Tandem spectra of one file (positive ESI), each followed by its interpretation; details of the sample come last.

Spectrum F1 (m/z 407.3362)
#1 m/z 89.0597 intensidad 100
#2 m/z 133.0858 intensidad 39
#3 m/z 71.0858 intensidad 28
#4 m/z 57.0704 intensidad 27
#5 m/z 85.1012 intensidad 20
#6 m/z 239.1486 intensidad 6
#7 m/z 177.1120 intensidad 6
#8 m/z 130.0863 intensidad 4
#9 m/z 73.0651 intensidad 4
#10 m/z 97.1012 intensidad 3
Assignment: Composition C22H47O6+; not identified further. RT = 398 s.
Fragment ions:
57.0704: C4H9+
71.0858: C5H11+
73.0651: C4H9O+
85.1012: C6H13+
239.1486: C10H23O6+ loss of C12H24

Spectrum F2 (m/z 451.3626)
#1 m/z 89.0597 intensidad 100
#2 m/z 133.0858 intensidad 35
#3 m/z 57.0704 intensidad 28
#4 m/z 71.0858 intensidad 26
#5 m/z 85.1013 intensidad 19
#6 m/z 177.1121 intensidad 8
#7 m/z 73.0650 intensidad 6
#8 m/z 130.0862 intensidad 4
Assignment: Composition C24H51O7+; not identified further. RT = 399 s.
Fragment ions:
57.0704: C4H9+
71.0858: C5H11+
73.0650: C4H9O+
85.1013: C6H13+

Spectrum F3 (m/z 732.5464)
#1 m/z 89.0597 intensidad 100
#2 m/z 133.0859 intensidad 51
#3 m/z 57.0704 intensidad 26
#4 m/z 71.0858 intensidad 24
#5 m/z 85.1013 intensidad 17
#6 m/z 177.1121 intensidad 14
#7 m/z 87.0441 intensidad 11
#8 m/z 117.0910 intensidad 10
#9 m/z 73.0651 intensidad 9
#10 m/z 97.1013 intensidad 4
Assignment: Likely formula C36H74O13 ([M+NH4]+, ion C36H78NO13+). Likely class: Organooxygen compounds. RT = 406 s.
Structure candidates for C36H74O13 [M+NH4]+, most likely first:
46% CCCCCCCCCCCCOCCOCCOCCOCCOCCOCCOCCOCCOCCOCCOCCOCCO
54% other
Fragment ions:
57.0704: C4H9+
71.0858: C5H11+
73.0651: C4H9O+
85.1013: C6H13+
87.0441: C4H7O2+
89.0597: C4H9O2+
117.0910: C6H13O2+
133.0859: C6H13O3+
177.1121: C8H17O4+

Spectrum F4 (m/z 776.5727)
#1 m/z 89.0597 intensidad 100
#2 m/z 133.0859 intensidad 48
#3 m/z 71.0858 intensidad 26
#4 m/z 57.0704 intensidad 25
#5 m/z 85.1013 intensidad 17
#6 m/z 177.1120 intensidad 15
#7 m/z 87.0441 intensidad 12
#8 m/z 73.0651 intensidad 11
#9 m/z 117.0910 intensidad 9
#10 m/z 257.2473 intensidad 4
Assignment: Likely formula C38H78O14 ([M+NH4]+, ion C38H82NO14+). RT = 406 s.
Structure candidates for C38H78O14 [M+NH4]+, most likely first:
47% CCCCCCCCCCCCOCCOCCOCCOCCOCCOCCOCCOCCOCCOCCOCCOCCOCCO
53% other
Fragment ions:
57.0704: C4H9+
71.0858: C5H11+
73.0651: C4H9O+
85.1013: C6H13+
87.0441: C4H7O2+
89.0597: C4H9O2+
117.0910: C6H13O2+
133.0859: C6H13O3+
177.1120: C8H17O4+
257.2473: C16H33O2+

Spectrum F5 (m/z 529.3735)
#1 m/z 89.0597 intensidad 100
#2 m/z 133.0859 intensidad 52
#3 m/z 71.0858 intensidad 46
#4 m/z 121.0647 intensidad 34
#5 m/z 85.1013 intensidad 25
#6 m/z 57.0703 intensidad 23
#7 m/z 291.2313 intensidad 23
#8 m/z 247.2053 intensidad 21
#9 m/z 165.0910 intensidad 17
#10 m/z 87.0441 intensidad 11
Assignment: Likely formula C29H52O8 ([M+H]+, ion C29H53O8+). Likely class: Phenol ethers. RT = 414 s.
Structure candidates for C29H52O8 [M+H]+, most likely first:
43% CCCCCCCCCc1ccc(OCCOCCOCCOCCOCCOCCOCCO)cc1
5% CCCCCCC(C)(C)c1ccc(OCCOCCOCCOCCOCCOCCOCCO)cc1
3% CCCCCCCCCc1ccccc1OCCOCCOCCOCCOCCOCCOCCO
49% other
Fragment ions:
57.0703: C4H9+
71.0858: C5H11+
85.1013: C6H13+
87.0441: C4H7O2+
121.0647: C8H9O+
165.0910: C10H13O2+
247.2053: C17H27O+
291.2313: C19H31O2+

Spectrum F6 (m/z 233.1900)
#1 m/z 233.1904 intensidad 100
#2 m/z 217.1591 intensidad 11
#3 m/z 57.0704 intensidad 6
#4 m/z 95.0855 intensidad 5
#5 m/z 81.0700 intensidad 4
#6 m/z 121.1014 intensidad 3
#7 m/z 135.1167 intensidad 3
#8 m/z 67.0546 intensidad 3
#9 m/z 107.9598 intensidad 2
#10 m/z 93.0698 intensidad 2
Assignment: Composition C16H25O+; not identified further. RT = 419 s.
Structure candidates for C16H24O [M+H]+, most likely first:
7% 1-(2,6,6-Trimethyl-2-cyclohexen-1-yl)-1,6-heptadien-3-one, C=CCCC(=O)C=CC1C(C)=CCCC1(C)C
5% 2,6-ditert-butyl-4-ethenylphenol, C=Cc1cc(C(C)(C)C)c(O)c(C(C)(C)C)c1
88% other
Fragment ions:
57.0704: C4H9+ loss of C12H16O
67.0546: C5H7+ loss of C11H18O
81.0700: C6H9+ loss of C10H16O
93.0698: C7H9+ loss of C9H16O
95.0855: C7H11+ loss of C9H14O
121.1014: C9H13+ loss of C7H12O
135.1167: C10H15+ loss of C6H10O
217.1591: C15H21O+ loss of CH4
233.1904: C16H25O+ precursor

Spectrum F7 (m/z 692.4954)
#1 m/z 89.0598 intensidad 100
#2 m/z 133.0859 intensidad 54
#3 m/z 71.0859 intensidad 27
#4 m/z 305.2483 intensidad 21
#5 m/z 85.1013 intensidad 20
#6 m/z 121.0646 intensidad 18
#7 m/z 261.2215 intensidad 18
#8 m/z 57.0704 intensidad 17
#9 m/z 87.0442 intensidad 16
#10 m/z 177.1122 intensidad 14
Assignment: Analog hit: Nonoxynol-9 | CCCCCCCCCc1ccc(OCCOCCOCCOCCOCCOCCOCCOCCOCCO)cc1 | [M+NH4]+ | delta +58.0419 | +C3H6O. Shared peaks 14, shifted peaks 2. Likely C36H66O11, observed as [M+NH4]+. The link is tentative. RT = 426 s.
Fragment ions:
57.0704: C4H9+
71.0859: C5H11+
85.1013: C6H13+
87.0442: C4H7O2+
89.0598: C4H9O2+
121.0646: C8H9O+
133.0859: C6H13O3+
177.1122: C8H17O4+
305.2483: C20H33O2+

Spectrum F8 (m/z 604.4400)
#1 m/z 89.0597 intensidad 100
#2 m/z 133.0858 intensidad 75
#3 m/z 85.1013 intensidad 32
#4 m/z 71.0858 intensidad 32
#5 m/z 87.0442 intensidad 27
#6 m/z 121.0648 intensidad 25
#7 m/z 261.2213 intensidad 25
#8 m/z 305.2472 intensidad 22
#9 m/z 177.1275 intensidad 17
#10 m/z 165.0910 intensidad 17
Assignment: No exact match. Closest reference: Nonoxynol-9, CCCCCCCCCc1ccc(OCCOCCOCCOCCOCCOCCOCCOCCOCCO)cc1 ([M+NH4]+ 634.4525), shifted by -30.0106 (-CH2O). (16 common, 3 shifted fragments) That gives C32H58O9 ([M+NH4]+). The link is tentative. RT = 427 s.
Fragment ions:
71.0858: C5H11+
85.1013: C6H13+
87.0442: C4H7O2+
121.0648: C8H9O+
165.0910: C10H13O2+
261.2213: C18H29O+
305.2472: C20H33O2+

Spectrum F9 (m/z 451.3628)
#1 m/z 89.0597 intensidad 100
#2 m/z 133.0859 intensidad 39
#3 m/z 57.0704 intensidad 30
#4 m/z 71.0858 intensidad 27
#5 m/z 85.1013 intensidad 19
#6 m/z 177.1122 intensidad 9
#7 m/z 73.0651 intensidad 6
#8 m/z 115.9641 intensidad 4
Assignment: Composition C24H51O7+; not identified further. RT = 429 s.
Fragment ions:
57.0704: C4H9+
71.0858: C5H11+
73.0651: C4H9O+
85.1013: C6H13+

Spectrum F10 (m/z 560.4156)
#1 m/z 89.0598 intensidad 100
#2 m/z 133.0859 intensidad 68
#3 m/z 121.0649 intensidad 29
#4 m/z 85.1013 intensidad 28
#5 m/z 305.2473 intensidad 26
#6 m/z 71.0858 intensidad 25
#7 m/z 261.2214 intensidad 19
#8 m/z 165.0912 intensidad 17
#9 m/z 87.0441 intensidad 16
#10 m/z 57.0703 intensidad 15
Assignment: Composition C30H58NO8+; not identified further. RT = 430 s.
Fragment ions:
57.0703: C4H9+
71.0858: C5H11+
85.1013: C6H13+
87.0441: C4H7O2+
121.0649: C8H9O+
165.0912: C10H13O2+
261.2214: C18H29O+
305.2473: C20H33O2+

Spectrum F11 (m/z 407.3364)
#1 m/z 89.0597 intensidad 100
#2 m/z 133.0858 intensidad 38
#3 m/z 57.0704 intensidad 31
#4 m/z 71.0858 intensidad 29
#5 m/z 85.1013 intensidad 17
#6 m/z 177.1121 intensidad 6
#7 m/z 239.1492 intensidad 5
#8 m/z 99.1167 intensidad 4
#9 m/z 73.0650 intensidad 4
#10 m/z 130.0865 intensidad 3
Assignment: Composition C22H47O6+; not identified further. RT = 431 s.
Fragment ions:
57.0704: C4H9+
71.0858: C5H11+
85.1013: C6H13+
239.1492: C10H23O6+ loss of C12H24

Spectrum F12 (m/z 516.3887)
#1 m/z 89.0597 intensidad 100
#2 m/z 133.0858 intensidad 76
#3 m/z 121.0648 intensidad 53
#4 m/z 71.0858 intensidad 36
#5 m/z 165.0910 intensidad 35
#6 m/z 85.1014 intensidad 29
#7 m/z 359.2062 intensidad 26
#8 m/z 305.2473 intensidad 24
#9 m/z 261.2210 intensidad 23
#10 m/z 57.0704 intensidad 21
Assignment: Composition C28H54NO7+; not identified further. RT = 432 s.
Fragment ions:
57.0704: C4H9+
71.0858: C5H11+
85.1014: C6H13+
121.0648: C8H9O+
165.0910: C10H13O2+
261.2210: C18H29O+
359.2062: C18H31O7+ loss of C10H23N

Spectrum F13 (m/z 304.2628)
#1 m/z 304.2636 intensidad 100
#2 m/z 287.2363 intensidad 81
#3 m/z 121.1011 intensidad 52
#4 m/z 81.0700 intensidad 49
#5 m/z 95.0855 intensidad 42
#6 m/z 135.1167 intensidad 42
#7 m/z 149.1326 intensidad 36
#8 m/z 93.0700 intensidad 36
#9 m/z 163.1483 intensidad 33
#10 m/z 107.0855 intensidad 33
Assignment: Composition C20H34NO+; not identified further. RT = 434 s.
Fragment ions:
81.0700: C6H9+
93.0700: C7H9+
95.0855: C7H11+
107.0855: C8H11+ loss of C12H23NO
121.1011: C9H13+ loss of C11H21NO
135.1167: C10H15+ loss of C10H19NO
149.1326: C11H17+ loss of C9H17NO
163.1483: C12H19+ loss of C8H15NO
287.2363: C20H31O+ loss of NH3
304.2636: C20H34NO+ precursor

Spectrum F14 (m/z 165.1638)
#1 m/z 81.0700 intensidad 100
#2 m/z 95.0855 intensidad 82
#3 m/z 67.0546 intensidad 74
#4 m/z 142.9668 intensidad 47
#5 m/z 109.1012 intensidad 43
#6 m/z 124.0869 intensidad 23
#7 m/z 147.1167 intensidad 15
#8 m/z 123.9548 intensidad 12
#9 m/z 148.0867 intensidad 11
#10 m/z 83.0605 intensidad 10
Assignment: Composition C12H21+; not identified further. RT = 439 s.
Structure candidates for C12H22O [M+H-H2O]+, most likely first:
6% Geosmin, CC1CCCC2(C)CCCCC12O
6% dodeca-3,5-dien-2-ol, CCCCCCC=CC=CC(C)O
3% CCC=CC=CC(O)CCCCC (in silico)
85% other
Fragment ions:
67.0546: C5H7+ loss of C7H14
81.0700: C6H9+ loss of C6H12
95.0855: C7H11+ loss of C5H10
109.1012: C8H13+ loss of C4H8

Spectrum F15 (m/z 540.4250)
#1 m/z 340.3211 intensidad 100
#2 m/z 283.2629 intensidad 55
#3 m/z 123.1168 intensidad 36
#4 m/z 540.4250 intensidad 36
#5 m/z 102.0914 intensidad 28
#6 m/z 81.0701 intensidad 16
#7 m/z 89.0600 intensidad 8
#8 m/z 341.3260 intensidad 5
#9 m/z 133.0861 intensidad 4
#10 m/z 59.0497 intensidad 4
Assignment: Composition C31H58NO6+; not identified further. RT = 441 s.
Fragment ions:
59.0497: C3H7O+
81.0701: C6H9+
102.0914: C5H12NO+
123.1168: C9H15+
283.2629: C18H35O2+
340.3211: C21H42NO2+
540.4250: C31H58NO6+ precursor

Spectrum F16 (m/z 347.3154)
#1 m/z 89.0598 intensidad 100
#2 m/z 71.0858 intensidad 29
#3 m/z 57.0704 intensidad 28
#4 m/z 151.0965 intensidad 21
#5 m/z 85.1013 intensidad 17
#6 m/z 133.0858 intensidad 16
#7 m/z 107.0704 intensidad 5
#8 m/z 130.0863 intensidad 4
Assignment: Composition C20H43O4+; not identified further. RT = 442 s.
Fragment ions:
57.0704: C4H9+
71.0858: C5H11+
85.1013: C6H13+
107.0704: C4H11O3+
151.0965: C6H15O4+ loss of C14H28

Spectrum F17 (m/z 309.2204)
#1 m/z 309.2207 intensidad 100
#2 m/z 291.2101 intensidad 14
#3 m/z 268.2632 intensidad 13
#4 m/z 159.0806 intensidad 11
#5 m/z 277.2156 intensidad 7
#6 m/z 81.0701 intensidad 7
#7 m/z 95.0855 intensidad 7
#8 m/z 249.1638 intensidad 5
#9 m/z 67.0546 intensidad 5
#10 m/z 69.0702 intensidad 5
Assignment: Composition C22H29O+; not identified further. May be an in-source fragment. RT = 444 s.
Fragment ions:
67.0546: C5H7+
69.0702: C5H9+
81.0701: C6H9+
95.0855: C7H11+
159.0806: C11H11O+ loss of C11H18
249.1638: C19H21+ loss of C3H8O
291.2101: C22H27+ loss of H2O
309.2207: C22H29O+ precursor

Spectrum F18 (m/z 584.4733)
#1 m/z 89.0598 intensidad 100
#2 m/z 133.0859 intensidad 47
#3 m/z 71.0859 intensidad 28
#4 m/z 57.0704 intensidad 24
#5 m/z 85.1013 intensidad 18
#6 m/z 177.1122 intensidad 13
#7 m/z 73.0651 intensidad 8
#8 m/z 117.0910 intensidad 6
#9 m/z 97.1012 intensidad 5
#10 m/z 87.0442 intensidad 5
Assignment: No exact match. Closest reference: Polidocanol, CCCCCCCCCCCCOCCOCCOCCOCCOCCOCCOCCOCCOCCO ([M+NH4]+ 600.4681), shifted by -15.9949 (-O). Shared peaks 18, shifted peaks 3. So [M+NH4]+ of C30H62O9. Suggests one oxygen fewer (a deoxy form). Treat the relationship as a lead only. RT = 456 s.
Fragment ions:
57.0704: C4H9+
71.0859: C5H11+
73.0651: C4H9O+
85.1013: C6H13+
87.0442: C4H7O2+
89.0598: C4H9O2+
97.1012: C7H13+
117.0910: C6H13O2+
133.0859: C6H13O3+
177.1122: C8H17O4+

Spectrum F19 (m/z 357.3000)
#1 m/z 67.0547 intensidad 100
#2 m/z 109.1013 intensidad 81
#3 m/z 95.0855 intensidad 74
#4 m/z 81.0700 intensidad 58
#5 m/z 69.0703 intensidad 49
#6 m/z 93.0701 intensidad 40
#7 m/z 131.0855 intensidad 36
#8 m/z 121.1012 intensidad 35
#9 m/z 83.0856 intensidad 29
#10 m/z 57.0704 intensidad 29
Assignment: Likely formula C21H40O4 ([M+H]+, ion C21H41O4+). Likely class: Fatty Acyls. RT = 456 s.
Structure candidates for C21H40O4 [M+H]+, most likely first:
46% Japanic acid, O=C(O)CCCCCCCCCCCCCCCCCCCC(=O)O
54% other
Fragment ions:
57.0704: C4H9+
67.0547: C5H7+
69.0703: C5H9+
81.0700: C6H9+
83.0856: C6H11+
93.0701: C7H9+
95.0855: C7H11+
109.1013: C8H13+
121.1012: C9H13+
131.0855: C10H11+

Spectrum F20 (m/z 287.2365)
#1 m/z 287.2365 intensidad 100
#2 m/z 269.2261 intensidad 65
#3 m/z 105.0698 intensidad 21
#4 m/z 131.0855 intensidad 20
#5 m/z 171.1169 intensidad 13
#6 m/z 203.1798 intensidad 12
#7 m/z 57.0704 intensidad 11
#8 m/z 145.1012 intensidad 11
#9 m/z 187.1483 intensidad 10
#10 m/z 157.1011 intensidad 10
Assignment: Composition C20H31O+; not identified further. RT = 473 s.
Fragment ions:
57.0704: C4H9+
105.0698: C8H9+ loss of C12H22O
131.0855: C10H11+ loss of C10H20O
145.1012: C11H13+ loss of C9H18O
157.1011: C12H13+ loss of C8H18O
171.1169: C13H15+ loss of C7H16O
187.1483: C14H19+ loss of C6H12O
203.1798: C15H23+ loss of C5H8O
269.2261: C20H29+ loss of H2O
287.2365: C20H31O+ precursor

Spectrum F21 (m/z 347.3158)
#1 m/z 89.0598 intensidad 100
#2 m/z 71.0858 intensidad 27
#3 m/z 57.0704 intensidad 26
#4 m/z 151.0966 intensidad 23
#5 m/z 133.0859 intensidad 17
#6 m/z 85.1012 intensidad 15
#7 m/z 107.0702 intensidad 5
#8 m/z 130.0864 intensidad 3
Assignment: Composition C20H43O4+; not identified further. Likely class: Organooxygen compounds. RT = 480 s.
Fragment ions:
57.0704: C4H9+
71.0858: C5H11+
85.1012: C6H13+
107.0702: C4H11O3+
151.0966: C6H15O4+ loss of C14H28

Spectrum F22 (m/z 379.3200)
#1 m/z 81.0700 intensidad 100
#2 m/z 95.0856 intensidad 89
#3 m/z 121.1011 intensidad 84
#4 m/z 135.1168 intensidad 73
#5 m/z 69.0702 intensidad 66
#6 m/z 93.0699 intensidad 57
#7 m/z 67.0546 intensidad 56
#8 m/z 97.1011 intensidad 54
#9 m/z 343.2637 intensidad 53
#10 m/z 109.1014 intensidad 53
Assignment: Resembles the [M+H]+ spectrum of FA 18:3;O (m/z 295.2268); the precursor differs by +C6H12. (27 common, 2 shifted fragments) That gives C24H42O3 ([M+H]+). The link is tentative. RT = 496 s.
Fragment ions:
67.0546: C5H7+
69.0702: C5H9+
81.0700: C6H9+
93.0699: C7H9+
95.0856: C7H11+
97.1011: C7H13+
109.1014: C8H13+
121.1011: C9H13+
135.1168: C10H15+

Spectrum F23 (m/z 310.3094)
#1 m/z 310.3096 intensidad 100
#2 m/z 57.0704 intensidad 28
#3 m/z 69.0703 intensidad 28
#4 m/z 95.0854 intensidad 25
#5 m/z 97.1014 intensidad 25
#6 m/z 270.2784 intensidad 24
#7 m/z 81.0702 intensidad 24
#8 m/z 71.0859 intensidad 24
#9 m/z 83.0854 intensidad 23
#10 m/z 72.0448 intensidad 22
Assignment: Likely formula C20H39NO ([M+H]+, ion C20H40NO+). RT = 498 s.
Fragment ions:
57.0704: C4H9+
69.0703: C5H9+
71.0859: C5H11+
72.0448: C3H6NO+
81.0702: C6H9+
83.0854: C6H11+
95.0854: C7H11+
97.1014: C7H13+
270.2784: C17H36NO+ loss of C3H4
310.3096: C20H40NO+ precursor

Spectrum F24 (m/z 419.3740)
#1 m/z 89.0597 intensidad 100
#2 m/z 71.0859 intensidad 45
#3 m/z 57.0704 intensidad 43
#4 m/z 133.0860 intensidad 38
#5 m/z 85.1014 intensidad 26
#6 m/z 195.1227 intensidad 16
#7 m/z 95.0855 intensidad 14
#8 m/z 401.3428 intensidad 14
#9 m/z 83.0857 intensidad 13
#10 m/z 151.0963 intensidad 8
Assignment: Likely formula C24H50O5 ([M+H]+, ion C24H51O5+). Likely class: Organooxygen compounds. RT = 520 s.
Structure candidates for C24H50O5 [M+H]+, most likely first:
49% 2-[2-[2-(2-hexadecoxyethoxy)ethoxy]ethoxy]ethanol, CCCCCCCCCCCCCCCCOCCOCCOCCOCCO
51% other
Fragment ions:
57.0704: C4H9+
71.0859: C5H11+
83.0857: C6H11+
85.1014: C6H13+
95.0855: C7H11+
151.0963: C6H15O4+
195.1227: C8H19O5+

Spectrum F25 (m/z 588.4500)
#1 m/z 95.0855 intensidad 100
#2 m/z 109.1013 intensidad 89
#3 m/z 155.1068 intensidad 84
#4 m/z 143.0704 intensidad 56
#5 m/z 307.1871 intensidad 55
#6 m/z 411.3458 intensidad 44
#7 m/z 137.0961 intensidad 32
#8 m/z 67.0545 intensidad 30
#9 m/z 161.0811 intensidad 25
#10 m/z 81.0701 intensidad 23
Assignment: Likely formula C32H58O8 ([M+NH4]+, ion C32H62NO8+). RT = 533 s.
Fragment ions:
67.0545: C5H7+
81.0701: C6H9+
95.0855: C7H11+
109.1013: C8H13+
137.0961: C9H13O+
143.0704: C7H11O3+
155.1068: C9H15O2+
161.0811: C7H13O4+
411.3458: C25H47O4+ loss of C7H15NO4

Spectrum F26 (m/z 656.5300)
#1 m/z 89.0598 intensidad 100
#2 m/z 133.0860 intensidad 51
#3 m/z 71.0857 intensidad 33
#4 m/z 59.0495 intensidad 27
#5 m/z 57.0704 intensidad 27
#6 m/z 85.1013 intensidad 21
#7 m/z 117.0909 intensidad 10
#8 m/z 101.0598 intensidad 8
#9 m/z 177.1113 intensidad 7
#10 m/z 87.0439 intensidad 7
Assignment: Likely formula C34H70O10 ([M+NH4]+, ion C34H74NO10+). RT = 538 s.
Structure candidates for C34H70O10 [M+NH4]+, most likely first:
26% CCCCCCCCCCCCOCC(C)OCC(C)OCC(C)OCC(C)OCCOCCOCCOCCOCCO
6% CCCCCCCCCCCCCOCC(C)OCC(C)OCC(C)OCCOCCOCCOCCOCCOCCO
68% other
Fragment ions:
57.0704: C4H9+
59.0495: C3H7O+
71.0857: C5H11+
85.1013: C6H13+
87.0439: C4H7O2+
101.0598: C5H9O2+
117.0909: C6H13O2+

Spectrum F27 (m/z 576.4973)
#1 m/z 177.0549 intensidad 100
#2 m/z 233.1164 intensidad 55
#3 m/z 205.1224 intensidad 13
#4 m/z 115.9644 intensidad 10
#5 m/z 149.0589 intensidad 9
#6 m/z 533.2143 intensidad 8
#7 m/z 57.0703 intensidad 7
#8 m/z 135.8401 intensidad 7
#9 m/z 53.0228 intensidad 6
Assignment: Likely formula C36H62O4 ([M+NH4]+, ion C36H66NO4+). RT = 648 s.
Fragment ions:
57.0703: C4H9+
149.0589: C9H9O2+
177.0549: C10H9O3+
205.1224: C13H17O2+
233.1164: C14H17O3+

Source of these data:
Source: Mus musculus
Acquired on: Q Exactive
Preparation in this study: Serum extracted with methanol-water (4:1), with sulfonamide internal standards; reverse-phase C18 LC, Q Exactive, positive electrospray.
Treatment: sleep deprivation
Method: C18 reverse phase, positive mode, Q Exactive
Strain: C57BL/6N
Extract: methanol-water (4:1)
Material: serum
Project: ONR Primary - plasma
Keywords: sleep, GNPS, plasma, metabolomics
